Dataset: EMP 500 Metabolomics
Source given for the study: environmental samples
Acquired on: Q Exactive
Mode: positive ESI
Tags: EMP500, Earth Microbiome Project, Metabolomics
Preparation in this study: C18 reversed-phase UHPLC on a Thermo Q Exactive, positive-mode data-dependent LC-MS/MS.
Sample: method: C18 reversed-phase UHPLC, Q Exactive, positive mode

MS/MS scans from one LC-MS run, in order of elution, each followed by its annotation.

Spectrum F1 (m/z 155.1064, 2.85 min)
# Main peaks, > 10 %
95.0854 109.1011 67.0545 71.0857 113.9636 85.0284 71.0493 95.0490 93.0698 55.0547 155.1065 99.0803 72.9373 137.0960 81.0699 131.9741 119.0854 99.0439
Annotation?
The ion is C9H15O2+.
Annotated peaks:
- m/z 155.1065 C9H15O2+ (precursor)
- m/z 137.0960 C9H13O+
- m/z 119.0854 C9H11+
- m/z 109.1011 C8H13+
- m/z 99.0803 C6H11O+
- m/z 99.0439 C5H7O2+
- m/z 95.0854 C7H11+
- m/z 95.0490 C6H7O+
- m/z 93.0698 C7H9+
- m/z 85.0284 C4H5O2+
- m/z 81.0699 C6H9+
- m/z 71.0857 C5H11+
- m/z 71.0493 C4H7O+
- m/z 67.0545 C5H7+
- m/z 55.0547 C4H7+

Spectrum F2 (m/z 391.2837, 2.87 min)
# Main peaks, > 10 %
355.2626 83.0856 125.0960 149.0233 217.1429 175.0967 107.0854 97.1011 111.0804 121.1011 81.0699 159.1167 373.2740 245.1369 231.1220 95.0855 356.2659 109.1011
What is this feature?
The ion is C24H39O4+.
Annotated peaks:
- m/z 373.2740 C24H37O3+
- m/z 355.2626 C24H35O2+
- m/z 217.1429 C11H21O4+
- m/z 175.0967 C8H15O4+
- m/z 159.1167 C12H15+
- m/z 149.0233 C8H5O3+
- m/z 125.0960 C8H13O+
- m/z 121.1011 C9H13+
- m/z 111.0804 C7H11O+
- m/z 109.1011 C8H13+
- m/z 107.0854 C8H11+
- m/z 97.1011 C7H13+
- m/z 95.0855 C7H11+
- m/z 83.0856 C6H11+
- m/z 81.0699 C6H9+

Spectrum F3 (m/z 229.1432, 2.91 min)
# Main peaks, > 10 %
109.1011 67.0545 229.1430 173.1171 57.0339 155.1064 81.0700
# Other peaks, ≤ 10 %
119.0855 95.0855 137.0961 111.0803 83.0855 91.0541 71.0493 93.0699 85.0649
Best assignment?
Likely formula C12H20O4 ([M+H]+, ion C12H21O4+).
Annotated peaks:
- m/z 229.1430 C12H21O4+ (precursor)
- m/z 173.1171 C9H17O3+
- m/z 155.1064 C9H15O2+
- m/z 137.0961 C9H13O+
- m/z 119.0855 C9H11+
- m/z 111.0803 C7H11O+
- m/z 109.1011 C8H13+
- m/z 95.0855 C7H11+
- m/z 93.0699 C7H9+
- m/z 91.0541 C7H7+
- m/z 85.0649 C5H9O+
- m/z 83.0855 C6H11+
- m/z 81.0700 C6H9+
- m/z 71.0493 C4H7O+
- m/z 67.0545 C5H7+
- m/z 57.0339 C3H5O+

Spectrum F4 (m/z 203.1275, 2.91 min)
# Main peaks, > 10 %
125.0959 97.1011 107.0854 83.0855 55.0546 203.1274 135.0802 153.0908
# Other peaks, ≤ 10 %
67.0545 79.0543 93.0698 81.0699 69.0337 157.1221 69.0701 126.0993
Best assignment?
The ion is C10H19O4+.
Annotated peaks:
- m/z 203.1274 C10H19O4+ (precursor)
- m/z 157.1221 C9H17O2+
- m/z 153.0908 C9H13O2+
- m/z 135.0802 C9H11O+
- m/z 125.0959 C8H13O+
- m/z 107.0854 C8H11+
- m/z 97.1011 C7H13+
- m/z 93.0698 C7H9+
- m/z 83.0855 C6H11+
- m/z 81.0699 C6H9+
- m/z 79.0543 C6H7+
- m/z 69.0701 C5H9+
- m/z 69.0337 C4H5O+
- m/z 67.0545 C5H7+
- m/z 55.0546 C4H7+

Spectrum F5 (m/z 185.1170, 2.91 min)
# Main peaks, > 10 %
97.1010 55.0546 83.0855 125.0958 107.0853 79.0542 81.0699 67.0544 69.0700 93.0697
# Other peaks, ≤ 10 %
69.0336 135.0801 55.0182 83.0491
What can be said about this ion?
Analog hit: Azelaic acid | O=C(O)CCCCCCCC(=O)O | [M+H-H2O]+ | delta +14.0157 | +CH2. Ion formula C10H17O3+. Reads as one more CH2 (methylated form or homolog).
Annotated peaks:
- m/z 135.0801 C9H11O+
- m/z 125.0958 C8H13O+
- m/z 107.0853 C8H11+
- m/z 97.1010 C7H13+
- m/z 93.0697 C7H9+
- m/z 83.0855 C6H11+
- m/z 83.0491 C5H7O+
- m/z 81.0699 C6H9+
- m/z 79.0542 C6H7+
- m/z 69.0700 C5H9+
- m/z 69.0336 C4H5O+
- m/z 67.0544 C5H7+
- m/z 55.0546 C4H7+
- m/z 55.0182 C3H3O+

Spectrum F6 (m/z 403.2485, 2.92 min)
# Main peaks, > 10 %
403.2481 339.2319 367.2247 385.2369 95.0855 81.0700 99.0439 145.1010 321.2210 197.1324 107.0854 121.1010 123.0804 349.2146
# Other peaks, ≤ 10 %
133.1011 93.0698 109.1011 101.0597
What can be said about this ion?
The ion is C24H35O5+. Likely class: Steroids and steroid derivatives.
Annotated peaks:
- m/z 403.2481 C24H35O5+ (precursor)
- m/z 385.2369 C24H33O4+
- m/z 349.2146 C24H29O2+
- m/z 339.2319 C23H31O2+
- m/z 321.2210 C23H29O+
- m/z 197.1324 C15H17+
- m/z 145.1010 C11H13+
- m/z 133.1011 C10H13+
- m/z 123.0804 C8H11O+
- m/z 121.1010 C9H13+
- m/z 109.1011 C8H13+
- m/z 107.0854 C8H11+
- m/z 101.0597 C5H9O2+
- m/z 99.0439 C5H7O2+
- m/z 95.0855 C7H11+
- m/z 93.0698 C7H9+
- m/z 81.0700 C6H9+

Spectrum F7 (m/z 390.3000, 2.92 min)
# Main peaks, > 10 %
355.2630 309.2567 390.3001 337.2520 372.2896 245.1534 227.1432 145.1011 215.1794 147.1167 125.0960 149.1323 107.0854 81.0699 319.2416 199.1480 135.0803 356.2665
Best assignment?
The ion is C24H40NO3+. Likely class: Steroids and steroid derivatives.
Annotated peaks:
- m/z 390.3001 C24H40NO3+ (precursor)
- m/z 372.2896 C24H38NO2+
- m/z 355.2630 C24H35O2+
- m/z 337.2520 C24H33O+
- m/z 319.2416 C24H31+
- m/z 309.2567 C23H33+
- m/z 245.1534 C16H21O2+
- m/z 215.1794 C16H23+
- m/z 199.1480 C15H19+
- m/z 149.1323 C11H17+
- m/z 147.1167 C11H15+
- m/z 145.1011 C11H13+
- m/z 135.0803 C9H11O+
- m/z 125.0960 C8H13O+
- m/z 107.0854 C8H11+
- m/z 81.0699 C6H9+

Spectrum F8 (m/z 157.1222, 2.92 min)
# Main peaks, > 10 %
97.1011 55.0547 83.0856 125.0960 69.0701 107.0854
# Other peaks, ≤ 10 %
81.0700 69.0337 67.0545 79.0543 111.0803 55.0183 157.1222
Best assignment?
The ion is C9H17O2+.
Annotated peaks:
- m/z 157.1222 C9H17O2+ (precursor)
- m/z 125.0960 C8H13O+
- m/z 111.0803 C7H11O+
- m/z 107.0854 C8H11+
- m/z 97.1011 C7H13+
- m/z 83.0856 C6H11+
- m/z 81.0700 C6H9+
- m/z 79.0543 C6H7+
- m/z 69.0701 C5H9+
- m/z 69.0337 C4H5O+
- m/z 67.0545 C5H7+
- m/z 55.0547 C4H7+
- m/z 55.0183 C3H3O+

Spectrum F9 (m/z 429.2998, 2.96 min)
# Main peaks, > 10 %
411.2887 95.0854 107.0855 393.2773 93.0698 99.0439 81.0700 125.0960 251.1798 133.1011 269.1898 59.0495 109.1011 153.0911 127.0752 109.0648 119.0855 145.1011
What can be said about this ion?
The ion is C27H41O4+.
Annotated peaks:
- m/z 411.2887 C27H39O3+
- m/z 393.2773 C27H37O2+
- m/z 269.1898 C19H25O+
- m/z 251.1798 C19H23+
- m/z 153.0911 C9H13O2+
- m/z 145.1011 C11H13+
- m/z 133.1011 C10H13+
- m/z 127.0752 C7H11O2+
- m/z 125.0960 C8H13O+
- m/z 119.0855 C9H11+
- m/z 109.1011 C8H13+
- m/z 109.0648 C7H9O+
- m/z 107.0855 C8H11+
- m/z 99.0439 C5H7O2+
- m/z 95.0854 C7H11+
- m/z 93.0698 C7H9+
- m/z 81.0700 C6H9+
- m/z 59.0495 C3H7O+

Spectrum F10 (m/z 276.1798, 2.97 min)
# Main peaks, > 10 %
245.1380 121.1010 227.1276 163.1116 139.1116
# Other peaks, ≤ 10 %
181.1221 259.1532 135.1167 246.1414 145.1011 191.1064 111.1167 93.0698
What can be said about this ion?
Likely formula C13H22O5 ([M+NH4]+, ion C13H26NO5+).
Annotated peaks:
- m/z 259.1532 C13H23O5+
- m/z 245.1380 C12H21O5+
- m/z 227.1276 C12H19O4+
- m/z 191.1064 C12H15O2+
- m/z 181.1221 C11H17O2+
- m/z 163.1116 C11H15O+
- m/z 145.1011 C11H13+
- m/z 139.1116 C9H15O+
- m/z 135.1167 C10H15+
- m/z 121.1010 C9H13+
- m/z 111.1167 C8H15+
- m/z 93.0698 C7H9+

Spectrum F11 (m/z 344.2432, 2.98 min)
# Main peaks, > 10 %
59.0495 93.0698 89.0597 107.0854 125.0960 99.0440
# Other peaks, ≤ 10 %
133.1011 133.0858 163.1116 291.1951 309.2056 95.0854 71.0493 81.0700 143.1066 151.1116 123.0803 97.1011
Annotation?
Likely formula C18H30O5 ([M+NH4]+, ion C18H34NO5+).
Annotated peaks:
- m/z 309.2056 C18H29O4+
- m/z 291.1951 C18H27O3+
- m/z 163.1116 C11H15O+
- m/z 151.1116 C10H15O+
- m/z 143.1066 C8H15O2+
- m/z 133.1011 C10H13+
- m/z 125.0960 C8H13O+
- m/z 123.0803 C8H11O+
- m/z 107.0854 C8H11+
- m/z 99.0440 C5H7O2+
- m/z 97.1011 C7H13+
- m/z 95.0854 C7H11+
- m/z 93.0698 C7H9+
- m/z 81.0700 C6H9+
- m/z 71.0493 C4H7O+
- m/z 59.0495 C3H7O+

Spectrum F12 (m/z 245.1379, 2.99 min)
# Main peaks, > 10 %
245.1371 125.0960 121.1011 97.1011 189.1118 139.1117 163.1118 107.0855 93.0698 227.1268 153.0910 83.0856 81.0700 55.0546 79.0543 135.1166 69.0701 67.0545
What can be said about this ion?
The ion is C12H21O5+.
Annotated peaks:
- m/z 245.1371 C12H21O5+ (precursor)
- m/z 227.1268 C12H19O4+
- m/z 189.1118 C9H17O4+
- m/z 163.1118 C11H15O+
- m/z 153.0910 C9H13O2+
- m/z 139.1117 C9H15O+
- m/z 135.1166 C10H15+
- m/z 125.0960 C8H13O+
- m/z 121.1011 C9H13+
- m/z 107.0855 C8H11+
- m/z 97.1011 C7H13+
- m/z 93.0698 C7H9+
- m/z 83.0856 C6H11+
- m/z 81.0700 C6H9+
- m/z 79.0543 C6H7+
- m/z 69.0701 C5H9+
- m/z 67.0545 C5H7+
- m/z 55.0546 C4H7+

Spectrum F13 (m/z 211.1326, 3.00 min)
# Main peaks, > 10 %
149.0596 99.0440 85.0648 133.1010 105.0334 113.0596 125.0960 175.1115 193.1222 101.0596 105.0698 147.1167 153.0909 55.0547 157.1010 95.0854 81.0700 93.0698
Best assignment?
The ion is C12H19O3+.
Annotated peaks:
- m/z 193.1222 C12H17O2+
- m/z 175.1115 C12H15O+
- m/z 157.1010 C12H13+
- m/z 153.0909 C9H13O2+
- m/z 149.0596 C9H9O2+
- m/z 147.1167 C11H15+
- m/z 133.1010 C10H13+
- m/z 125.0960 C8H13O+
- m/z 113.0596 C6H9O2+
- m/z 105.0698 C8H9+
- m/z 105.0334 C7H5O+
- m/z 101.0596 C5H9O2+
- m/z 99.0440 C5H7O2+
- m/z 95.0854 C7H11+
- m/z 93.0698 C7H9+
- m/z 85.0648 C5H9O+
- m/z 81.0700 C6H9+
- m/z 55.0547 C4H7+

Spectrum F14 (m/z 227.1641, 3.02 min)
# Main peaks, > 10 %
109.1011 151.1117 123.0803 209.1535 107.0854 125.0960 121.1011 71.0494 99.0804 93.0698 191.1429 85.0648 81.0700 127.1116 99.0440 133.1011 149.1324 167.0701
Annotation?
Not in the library, but it fragments like 7-methylidene-10-oxo-4-propan-2-ylundec-5-enoic acid (C=C(C=CC(CCC(=O)O)C(C)C)CCC(C)=O) offset by -26.0157 = -C2H2. So [M+H]+ of C13H22O3. The scaffold is a hypothesis.
Annotated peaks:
- m/z 209.1535 C13H21O2+
- m/z 191.1429 C13H19O+
- m/z 151.1117 C10H15O+
- m/z 149.1324 C11H17+
- m/z 133.1011 C10H13+
- m/z 127.1116 C8H15O+
- m/z 123.0803 C8H11O+
- m/z 121.1011 C9H13+
- m/z 109.1011 C8H13+
- m/z 107.0854 C8H11+
- m/z 99.0440 C5H7O2+
- m/z 93.0698 C7H9+
- m/z 85.0648 C5H9O+
- m/z 81.0700 C6H9+
- m/z 71.0494 C4H7O+

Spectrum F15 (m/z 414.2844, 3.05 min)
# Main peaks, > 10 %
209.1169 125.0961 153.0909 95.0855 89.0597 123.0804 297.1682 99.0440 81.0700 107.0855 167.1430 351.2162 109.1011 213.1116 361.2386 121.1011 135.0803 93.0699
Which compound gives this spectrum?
Likely formula C22H36O6 ([M+NH4]+, ion C22H40NO6+).
Annotated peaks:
- m/z 361.2386 C22H33O4+
- m/z 351.2162 C20H31O5+
- m/z 297.1682 C16H25O5+
- m/z 213.1116 C11H17O4+
- m/z 209.1169 C12H17O3+
- m/z 167.1430 C11H19O+
- m/z 153.0909 C9H13O2+
- m/z 135.0803 C9H11O+
- m/z 125.0961 C8H13O+
- m/z 123.0804 C8H11O+
- m/z 121.1011 C9H13+
- m/z 109.1011 C8H13+
- m/z 107.0855 C8H11+
- m/z 99.0440 C5H7O2+
- m/z 95.0855 C7H11+
- m/z 93.0699 C7H9+
- m/z 81.0700 C6H9+

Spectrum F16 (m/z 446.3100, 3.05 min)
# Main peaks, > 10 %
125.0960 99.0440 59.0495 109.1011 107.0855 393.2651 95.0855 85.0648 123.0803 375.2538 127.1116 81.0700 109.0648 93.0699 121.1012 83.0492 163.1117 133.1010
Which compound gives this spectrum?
Likely formula C23H40O7 ([M+NH4]+, ion C23H44NO7+).
Annotated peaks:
- m/z 393.2651 C23H37O5+
- m/z 375.2538 C23H35O4+
- m/z 163.1117 C11H15O+
- m/z 133.1010 C10H13+
- m/z 127.1116 C8H15O+
- m/z 125.0960 C8H13O+
- m/z 123.0803 C8H11O+
- m/z 121.1012 C9H13+
- m/z 109.1011 C8H13+
- m/z 109.0648 C7H9O+
- m/z 107.0855 C8H11+
- m/z 99.0440 C5H7O2+
- m/z 95.0855 C7H11+
- m/z 93.0699 C7H9+
- m/z 85.0648 C5H9O+
- m/z 83.0492 C5H7O+
- m/z 81.0700 C6H9+
- m/z 59.0495 C3H7O+

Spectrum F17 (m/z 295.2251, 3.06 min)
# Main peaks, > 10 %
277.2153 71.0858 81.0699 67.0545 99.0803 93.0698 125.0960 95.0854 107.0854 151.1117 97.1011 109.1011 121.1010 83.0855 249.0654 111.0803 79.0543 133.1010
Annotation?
The ion is C18H31O3+. May be an in-source fragment.
Annotated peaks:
- m/z 277.2153 C18H29O2+
- m/z 151.1117 C10H15O+
- m/z 133.1010 C10H13+
- m/z 125.0960 C8H13O+
- m/z 121.1010 C9H13+
- m/z 111.0803 C7H11O+
- m/z 109.1011 C8H13+
- m/z 107.0854 C8H11+
- m/z 99.0803 C6H11O+
- m/z 97.1011 C7H13+
- m/z 95.0854 C7H11+
- m/z 93.0698 C7H9+
- m/z 83.0855 C6H11+
- m/z 81.0699 C6H9+
- m/z 79.0543 C6H7+
- m/z 71.0858 C5H11+
- m/z 67.0545 C5H7+

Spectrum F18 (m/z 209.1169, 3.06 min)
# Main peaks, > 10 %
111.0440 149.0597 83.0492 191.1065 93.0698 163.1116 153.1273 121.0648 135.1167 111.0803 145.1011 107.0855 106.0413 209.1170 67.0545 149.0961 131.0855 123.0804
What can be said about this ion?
The ion is C12H17O3+.
Annotated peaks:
- m/z 209.1170 C12H17O3+ (precursor)
- m/z 191.1065 C12H15O2+
- m/z 163.1116 C11H15O+
- m/z 153.1273 C10H17O+
- m/z 149.0961 C10H13O+
- m/z 149.0597 C9H9O2+
- m/z 145.1011 C11H13+
- m/z 135.1167 C10H15+
- m/z 131.0855 C10H11+
- m/z 123.0804 C8H11O+
- m/z 121.0648 C8H9O+
- m/z 111.0803 C7H11O+
- m/z 111.0440 C6H7O2+
- m/z 107.0855 C8H11+
- m/z 106.0413 C7H6O+•
- m/z 93.0698 C7H9+
- m/z 83.0492 C5H7O+
- m/z 67.0545 C5H7+

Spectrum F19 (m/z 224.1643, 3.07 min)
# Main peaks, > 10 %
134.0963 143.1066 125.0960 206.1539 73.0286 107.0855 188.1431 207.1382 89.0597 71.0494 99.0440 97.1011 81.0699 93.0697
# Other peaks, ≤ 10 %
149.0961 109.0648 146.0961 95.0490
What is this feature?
The ion is C13H22NO2+.
Annotated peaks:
- m/z 207.1382 C13H19O2+
- m/z 206.1539 C13H20NO+
- m/z 188.1431 C13H18N+
- m/z 149.0961 C10H13O+
- m/z 146.0961 C10H12N+
- m/z 143.1066 C8H15O2+
- m/z 134.0963 C9H12N+
- m/z 125.0960 C8H13O+
- m/z 109.0648 C7H9O+
- m/z 107.0855 C8H11+
- m/z 99.0440 C5H7O2+
- m/z 97.1011 C7H13+
- m/z 95.0490 C6H7O+
- m/z 93.0697 C7H9+
- m/z 81.0699 C6H9+
- m/z 73.0286 C3H5O2+
- m/z 71.0494 C4H7O+

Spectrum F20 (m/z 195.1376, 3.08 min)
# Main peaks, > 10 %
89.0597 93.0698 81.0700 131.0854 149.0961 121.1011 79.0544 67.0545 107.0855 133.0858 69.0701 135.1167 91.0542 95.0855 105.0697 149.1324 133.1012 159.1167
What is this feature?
The ion is C12H19O2+.
Annotated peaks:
- m/z 159.1167 C12H15+
- m/z 149.1324 C11H17+
- m/z 149.0961 C10H13O+
- m/z 135.1167 C10H15+
- m/z 133.1012 C10H13+
- m/z 131.0854 C10H11+
- m/z 121.1011 C9H13+
- m/z 107.0855 C8H11+
- m/z 105.0697 C8H9+
- m/z 95.0855 C7H11+
- m/z 93.0698 C7H9+
- m/z 91.0542 C7H7+
- m/z 81.0700 C6H9+
- m/z 79.0544 C6H7+
- m/z 69.0701 C5H9+
- m/z 67.0545 C5H7+

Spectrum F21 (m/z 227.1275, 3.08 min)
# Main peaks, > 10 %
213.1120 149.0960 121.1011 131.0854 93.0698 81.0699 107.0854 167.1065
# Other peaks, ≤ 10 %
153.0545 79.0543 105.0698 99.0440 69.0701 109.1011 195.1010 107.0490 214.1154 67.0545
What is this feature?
Likely formula C12H18O4 ([M+H]+, ion C12H19O4+).
Annotated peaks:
- m/z 213.1120 C11H17O4+
- m/z 195.1010 C11H15O3+
- m/z 167.1065 C10H15O2+
- m/z 153.0545 C8H9O3+
- m/z 149.0960 C10H13O+
- m/z 131.0854 C10H11+
- m/z 121.1011 C9H13+
- m/z 109.1011 C8H13+
- m/z 107.0854 C8H11+
- m/z 107.0490 C7H7O+
- m/z 105.0698 C8H9+
- m/z 99.0440 C5H7O2+
- m/z 93.0698 C7H9+
- m/z 81.0699 C6H9+
- m/z 79.0543 C6H7+
- m/z 69.0701 C5H9+
- m/z 67.0545 C5H7+

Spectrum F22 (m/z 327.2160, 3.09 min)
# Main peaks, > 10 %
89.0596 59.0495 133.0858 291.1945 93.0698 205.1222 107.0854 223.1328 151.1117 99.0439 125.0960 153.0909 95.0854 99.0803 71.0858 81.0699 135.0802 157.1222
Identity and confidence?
The ion is C18H31O5+.
Annotated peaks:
- m/z 291.1945 C18H27O3+
- m/z 223.1328 C13H19O3+
- m/z 157.1222 C9H17O2+
- m/z 153.0909 C9H13O2+
- m/z 151.1117 C10H15O+
- m/z 135.0802 C9H11O+
- m/z 125.0960 C8H13O+
- m/z 107.0854 C8H11+
- m/z 99.0803 C6H11O+
- m/z 99.0439 C5H7O2+
- m/z 95.0854 C7H11+
- m/z 93.0698 C7H9+
- m/z 81.0699 C6H9+
- m/z 71.0858 C5H11+
- m/z 59.0495 C3H7O+

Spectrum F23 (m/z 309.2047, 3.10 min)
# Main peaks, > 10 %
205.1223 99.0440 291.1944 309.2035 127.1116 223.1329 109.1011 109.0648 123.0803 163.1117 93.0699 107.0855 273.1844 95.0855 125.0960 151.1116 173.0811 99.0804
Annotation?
Unassigned.

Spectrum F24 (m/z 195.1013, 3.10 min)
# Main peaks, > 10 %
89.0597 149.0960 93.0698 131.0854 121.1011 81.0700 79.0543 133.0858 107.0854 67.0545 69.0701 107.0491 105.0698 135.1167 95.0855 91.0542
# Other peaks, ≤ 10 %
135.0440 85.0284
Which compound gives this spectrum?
The ion is C11H15O3+.
Annotated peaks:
- m/z 149.0960 C10H13O+
- m/z 135.0440 C8H7O2+
- m/z 131.0854 C10H11+
- m/z 121.1011 C9H13+
- m/z 107.0854 C8H11+
- m/z 107.0491 C7H7O+
- m/z 105.0698 C8H9+
- m/z 95.0855 C7H11+
- m/z 93.0698 C7H9+
- m/z 91.0542 C7H7+
- m/z 85.0284 C4H5O2+
- m/z 81.0700 C6H9+
- m/z 79.0543 C6H7+
- m/z 69.0701 C5H9+
- m/z 67.0545 C5H7+

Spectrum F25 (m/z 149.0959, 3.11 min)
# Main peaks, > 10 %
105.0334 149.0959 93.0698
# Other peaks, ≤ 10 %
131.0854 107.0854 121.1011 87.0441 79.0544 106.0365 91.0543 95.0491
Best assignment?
The ion is C10H13O+. May be an in-source fragment of F20.
Annotated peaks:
- m/z 149.0959 C10H13O+ (precursor)
- m/z 131.0854 C10H11+
- m/z 121.1011 C9H13+
- m/z 107.0854 C8H11+
- m/z 105.0334 C7H5O+
- m/z 95.0491 C6H7O+
- m/z 93.0698 C7H9+
- m/z 91.0543 C7H7+
- m/z 79.0544 C6H7+

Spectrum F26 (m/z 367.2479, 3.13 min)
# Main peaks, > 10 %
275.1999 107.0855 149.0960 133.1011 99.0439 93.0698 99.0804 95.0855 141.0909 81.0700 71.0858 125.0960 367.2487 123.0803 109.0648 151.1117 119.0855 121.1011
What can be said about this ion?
Likely formula C21H34O5 ([M+H]+, ion C21H35O5+).
Annotated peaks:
- m/z 367.2487 C21H35O5+ (precursor)
- m/z 275.1999 C18H27O2+
- m/z 151.1117 C10H15O+
- m/z 149.0960 C10H13O+
- m/z 141.0909 C8H13O2+
- m/z 133.1011 C10H13+
- m/z 125.0960 C8H13O+
- m/z 123.0803 C8H11O+
- m/z 121.1011 C9H13+
- m/z 119.0855 C9H11+
- m/z 109.0648 C7H9O+
- m/z 107.0855 C8H11+
- m/z 99.0804 C6H11O+
- m/z 99.0439 C5H7O2+
- m/z 95.0855 C7H11+
- m/z 93.0698 C7H9+
- m/z 81.0700 C6H9+
- m/z 71.0858 C5H11+

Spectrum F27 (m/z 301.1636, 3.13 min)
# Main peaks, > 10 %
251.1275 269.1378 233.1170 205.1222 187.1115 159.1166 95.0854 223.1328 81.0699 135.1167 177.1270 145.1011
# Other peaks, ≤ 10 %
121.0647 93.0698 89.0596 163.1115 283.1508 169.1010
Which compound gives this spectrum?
Likely formula C15H24O6 ([M+H]+, ion C15H25O6+).
Annotated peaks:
- m/z 269.1378 C14H21O5+
- m/z 251.1275 C14H19O4+
- m/z 233.1170 C14H17O3+
- m/z 223.1328 C13H19O3+
- m/z 205.1222 C13H17O2+
- m/z 187.1115 C13H15O+
- m/z 177.1270 C12H17O+
- m/z 169.1010 C13H13+
- m/z 163.1115 C11H15O+
- m/z 159.1166 C12H15+
- m/z 145.1011 C11H13+
- m/z 135.1167 C10H15+
- m/z 121.0647 C8H9O+
- m/z 95.0854 C7H11+
- m/z 93.0698 C7H9+
- m/z 89.0596 C4H9O2+
- m/z 81.0699 C6H9+

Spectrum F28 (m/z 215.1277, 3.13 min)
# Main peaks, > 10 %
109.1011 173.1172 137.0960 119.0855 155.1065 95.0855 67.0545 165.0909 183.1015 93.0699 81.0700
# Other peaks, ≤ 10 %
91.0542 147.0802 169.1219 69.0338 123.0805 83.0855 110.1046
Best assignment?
The ion is C11H19O4+.
Annotated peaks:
- m/z 183.1015 C10H15O3+
- m/z 173.1172 C9H17O3+
- m/z 169.1219 C10H17O2+
- m/z 165.0909 C10H13O2+
- m/z 155.1065 C9H15O2+
- m/z 147.0802 C10H11O+
- m/z 137.0960 C9H13O+
- m/z 123.0805 C8H11O+
- m/z 119.0855 C9H11+
- m/z 109.1011 C8H13+
- m/z 95.0855 C7H11+
- m/z 93.0699 C7H9+
- m/z 91.0542 C7H7+
- m/z 83.0855 C6H11+
- m/z 81.0700 C6H9+
- m/z 69.0338 C4H5O+
- m/z 67.0545 C5H7+

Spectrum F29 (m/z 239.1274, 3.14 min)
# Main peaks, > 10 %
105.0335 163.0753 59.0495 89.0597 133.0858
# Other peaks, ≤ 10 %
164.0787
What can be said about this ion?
Likely formula C13H18O4 ([M+H]+, ion C13H19O4+). Likely class: Benzene and substituted derivatives.
Annotated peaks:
- m/z 163.0753 C10H11O2+
- m/z 133.0858 C6H13O3+
- m/z 105.0335 C7H5O+
- m/z 89.0597 C4H9O2+
- m/z 59.0495 C3H7O+
Possible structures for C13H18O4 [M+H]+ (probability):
- 0.10 1-(2-hydroxypropoxy)propan-2-yl benzoate, CC(O)COCC(C)OC(=O)c1ccccc1
- 0.90 none of these
